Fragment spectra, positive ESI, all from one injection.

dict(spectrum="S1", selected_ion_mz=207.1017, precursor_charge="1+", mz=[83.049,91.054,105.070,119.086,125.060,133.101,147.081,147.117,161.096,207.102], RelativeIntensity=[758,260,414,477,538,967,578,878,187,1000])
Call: The ion is C12H15O3+. Confidence 1.00. Retention 557 s.
Peak formulas, by exact mass: 207.102 = C12H15O3+ precursor | 161.096 = C11H13O+ loss of CH2O2 | 147.081 = C10H11O+ loss of C2H4O2 | 133.101 = C10H13+ loss of C2H2O3 | 125.060 = C7H9O2+ loss of C5H6O | 119.086 = C9H11+ loss of C3H4O3 | 105.070 = C8H9+ loss of C4H6O3 | 91.054 = C7H7+ loss of C5H8O3 | 83.049 = C5H7O+ loss of C7H8O2

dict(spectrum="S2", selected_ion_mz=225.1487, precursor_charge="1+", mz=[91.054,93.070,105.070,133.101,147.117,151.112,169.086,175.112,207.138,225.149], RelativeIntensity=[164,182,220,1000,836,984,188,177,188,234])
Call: Ion C13H21O3+, likely [M+H]+ of C13H20O3; structure open. Confidence 0.96. Retention 558 s.
Peak formulas, by exact mass: 225.149 = C13H21O3+ precursor | 207.138 = C13H19O2+ loss of H2O | 175.112 = C12H15O+ loss of CH6O2 | 169.086 = C9H13O3+ loss of C4H8 | 151.112 = C10H15O+ loss of C3H6O2 | 147.117 = C11H15+ loss of C2H6O3 | 133.101 = C10H13+ loss of C3H8O3 | 105.070 = C8H9+ loss of C5H12O3 | 93.070 = C7H9+ loss of C6H12O3 | 91.054 = C7H7+ loss of C6H14O3
Structure candidates for C13H20O3 [M+H]+, most likely first: Methyl jasmonate, CCC=CCC1C(=O)CCC1CC(=O)OC: 22% | other: 78%

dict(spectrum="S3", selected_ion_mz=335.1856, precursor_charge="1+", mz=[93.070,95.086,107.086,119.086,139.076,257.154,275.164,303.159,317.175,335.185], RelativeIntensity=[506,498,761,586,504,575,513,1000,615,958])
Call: The ion is C19H27O5+. Confidence 1.00. Retention 558 s.
Peak formulas, by exact mass: 335.185 = C19H27O5+ precursor | 317.175 = C19H25O4+ loss of H2O | 303.159 = C18H23O4+ loss of CH4O | 275.164 = C17H23O3+ loss of C2H4O2 | 257.154 = C17H21O2+ loss of C2H6O3 | 139.076 = C8H11O2+ loss of C11H16O3 | 119.086 = C9H11+ | 107.086 = C8H11+ | 95.086 = C7H11+ | 93.070 = C7H9+

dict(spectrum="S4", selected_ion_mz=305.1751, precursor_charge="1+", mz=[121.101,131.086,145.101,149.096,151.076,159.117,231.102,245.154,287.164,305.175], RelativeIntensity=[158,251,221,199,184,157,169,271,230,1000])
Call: The ion is C18H25O4+. Confidence 1.00. Retention 561 s.
Peak formulas, by exact mass: 305.175 = C18H25O4+ precursor | 287.164 = C18H23O3+ loss of H2O | 245.154 = C16H21O2+ loss of C2H4O2 | 231.102 = C14H15O3+ loss of C4H10O | 159.117 = C12H15+ loss of C6H10O4 | 151.076 = C9H11O2+ loss of C9H14O2 | 149.096 = C10H13O+ loss of C8H12O3 | 145.101 = C11H13+ loss of C7H12O4 | 131.086 = C10H11+ loss of C8H14O4 | 121.101 = C9H13+ loss of C9H12O4

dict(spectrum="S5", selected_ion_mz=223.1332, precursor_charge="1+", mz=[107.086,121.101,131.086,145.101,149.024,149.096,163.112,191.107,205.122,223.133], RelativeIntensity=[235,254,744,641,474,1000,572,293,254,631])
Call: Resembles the [M+H]+ spectrum of Methyl jasmonate (CCC=CCC1C(=O)CCC1CC(=O)OC, m/z 225.1485); the precursor differs by -H2. Formula C13H18O3, [M+H]+. Most simply two fewer hydrogens (one more ring or double bond), position undetermined. The formula is firmer than the structure. Retention 561 s.
Peak formulas, by exact mass: 223.133 = C13H19O3+ precursor | 205.122 = C13H17O2+ loss of H2O | 191.107 = C12H15O2+ loss of CH4O | 163.112 = C11H15O+ loss of C2H4O2 | 149.096 = C10H13O+ loss of C3H6O2 | 145.101 = C11H13+ loss of C2H6O3 | 131.086 = C10H11+ loss of C3H8O3 | 121.101 = C9H13+ loss of C4H6O3 | 107.086 = C8H11+ loss of C5H8O3

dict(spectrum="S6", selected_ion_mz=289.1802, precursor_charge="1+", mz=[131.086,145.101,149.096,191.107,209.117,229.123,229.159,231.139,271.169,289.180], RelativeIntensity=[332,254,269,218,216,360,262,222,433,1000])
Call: The ion is C18H25O3+. Confidence 0.99. Retention 561 s.
Peak formulas, by exact mass: 289.180 = C18H25O3+ precursor | 271.169 = C18H23O2+ loss of H2O | 231.139 = C15H19O2+ loss of C3H6O | 229.159 = C16H21O+ loss of C2H4O2 | 229.123 = C15H17O2+ loss of C3H8O | 209.117 = C12H17O3+ loss of C6H8 | 191.107 = C12H15O2+ loss of C6H10O | 149.096 = C10H13O+ loss of C8H12O2 | 145.101 = C11H13+ loss of C7H12O3 | 131.086 = C10H11+ loss of C8H14O3

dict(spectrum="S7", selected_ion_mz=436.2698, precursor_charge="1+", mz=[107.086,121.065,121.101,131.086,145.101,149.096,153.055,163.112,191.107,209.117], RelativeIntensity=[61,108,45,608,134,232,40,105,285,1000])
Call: The ion is C24H38NO6+. Confidence 0.99. Retention 563 s.
Peak formulas, by exact mass: 209.117 = C12H17O3+ | 191.107 = C12H15O2+ | 163.112 = C11H15O+ | 153.055 = C8H9O3+ | 149.096 = C10H13O+ | 145.101 = C11H13+ | 131.086 = C10H11+ | 121.101 = C9H13+ | 121.065 = C8H9O+ | 107.086 = C8H11+

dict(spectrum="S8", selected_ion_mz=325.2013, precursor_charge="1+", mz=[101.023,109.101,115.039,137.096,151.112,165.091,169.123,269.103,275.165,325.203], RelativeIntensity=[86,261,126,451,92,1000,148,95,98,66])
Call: The ion is C18H29O5+. Confidence 1.00. Retention 564 s.
Peak formulas, by exact mass: 325.203 = C18H29O5+ precursor | 275.165 = C17H23O3+ loss of CH6O2 | 169.123 = C10H17O2+ loss of C8H12O3 | 165.091 = C10H13O2+ loss of C8H16O3 | 151.112 = C10H15O+ loss of C8H14O4 | 137.096 = C9H13O+ loss of C9H16O4 | 115.039 = C5H7O3+ | 109.101 = C8H13+ | 101.023 = C4H5O3+

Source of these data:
Source given for the study: Ocean Environmental Samples
Instrument: Q Exactive
Study design: Ocean environmental samples from a CCE P2107 cruise were analysed by LC-MS on a Q Exactive, with domoic acid and related toxin standards.
Method: Q Exactive
Setting: ocean, CCE P2107 cruise
Dataset: 220420 CCEP2107JA EnvMetabOrbi
Tags: Ocean
Accession: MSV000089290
